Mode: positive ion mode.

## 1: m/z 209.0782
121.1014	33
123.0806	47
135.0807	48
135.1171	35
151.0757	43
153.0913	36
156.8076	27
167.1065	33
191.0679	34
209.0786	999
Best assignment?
Ion formula C9H14NaO4+; adduct and structure open. Possibly formed in the source.
Fragment ions: 123.0806: C8H11O+ (loss of CH3NaO3); 135.0807: C9H11O+ (loss of H3NaO3); 151.0757: C9H11O2+ (loss of H3NaO2); 209.0786: C9H14NaO4+ precursor

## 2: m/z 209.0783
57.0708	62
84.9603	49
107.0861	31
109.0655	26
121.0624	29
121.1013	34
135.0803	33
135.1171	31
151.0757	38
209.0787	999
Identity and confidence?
Ion formula C9H14NaO4+; adduct and structure open. Possibly formed in the source.
Fragment ions: 57.0708: C4H9+; 107.0861: C8H11+; 109.0655: C7H9O+; 121.0624: C6H10NaO+ (loss of C3H4O3); 135.0803: C9H11O+ (loss of H3NaO3); 151.0757: C9H11O2+ (loss of H3NaO2); 209.0787: C9H14NaO4+ precursor

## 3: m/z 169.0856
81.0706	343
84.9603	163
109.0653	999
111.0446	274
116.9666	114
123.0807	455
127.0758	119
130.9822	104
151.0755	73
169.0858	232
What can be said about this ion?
Likely formula C9H12O3 ([M+H]+, ion C9H13O3+).
Fragment ions: 81.0706: C6H9+ (loss of C3H4O3); 109.0653: C7H9O+ (loss of C2H4O2); 111.0446: C6H7O2+ (loss of C3H6O); 123.0807: C8H11O+ (loss of CH2O2); 127.0758: C7H11O2+ (loss of C2H2O); 151.0755: C9H11O2+ (loss of H2O); 169.0858: C9H13O3+ precursor
Possible structures for C9H12O3 [M+H]+ (probability): 0.18 3-methyl-2-(3-oxobutyl)-2H-furan-5-one, CC(=O)CCC1OC(=O)C=C1C; 0.14 3,5-dimethyl-5-(2-oxopropyl)furan-2-one, CC(=O)CC1(C)C=C(C)C(=O)O1; 0.07 CC(=O)CCC1=C(C)COC1=O (in silico); 0.03 CC(=O)CC1OC(=O)C(C)=C1C (in silico); 0.58 other

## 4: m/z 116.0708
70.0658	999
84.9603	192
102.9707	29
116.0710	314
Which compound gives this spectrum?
Likely formula C5H9NO2 ([M+H]+, ion C5H10NO2+).
Fragment ions: 70.0658: C4H8N+ (loss of CH2O2); 116.0710: C5H10NO2+ precursor
Possible structures for C5H9NO2 [M+H]+ (probability): 0.36 Proline, O=C(O)C1CCCN1; 0.64 other

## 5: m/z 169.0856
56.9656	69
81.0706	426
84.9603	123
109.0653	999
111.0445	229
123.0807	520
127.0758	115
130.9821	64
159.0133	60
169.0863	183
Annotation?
Likely formula C9H12O3 ([M+H]+, ion C9H13O3+).
Fragment ions: 81.0706: C6H9+ (loss of C3H4O3); 109.0653: C7H9O+ (loss of C2H4O2); 111.0445: C6H7O2+ (loss of C3H6O); 123.0807: C8H11O+ (loss of CH2O2); 127.0758: C7H11O2+ (loss of C2H2O); 169.0863: C9H13O3+ precursor
Possible structures for C9H12O3 [M+H]+ (probability): 0.18 3-methyl-2-(3-oxobutyl)-2H-furan-5-one, CC(=O)CCC1OC(=O)C=C1C; 0.14 3,5-dimethyl-5-(2-oxopropyl)furan-2-one, CC(=O)CC1(C)C=C(C)C(=O)O1; 0.07 CC(=O)CCC1=C(C)COC1=O (in silico); 0.03 CC(=O)CC1OC(=O)C(C)=C1C (in silico); 0.58 other

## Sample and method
MS platform: Q Exactive
Preparation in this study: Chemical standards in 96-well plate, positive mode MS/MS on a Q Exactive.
Sample metadata: method: positive mode, Q Exactive; run type: standard
Data set: MSMS-Chooser - GNPS00003
Repository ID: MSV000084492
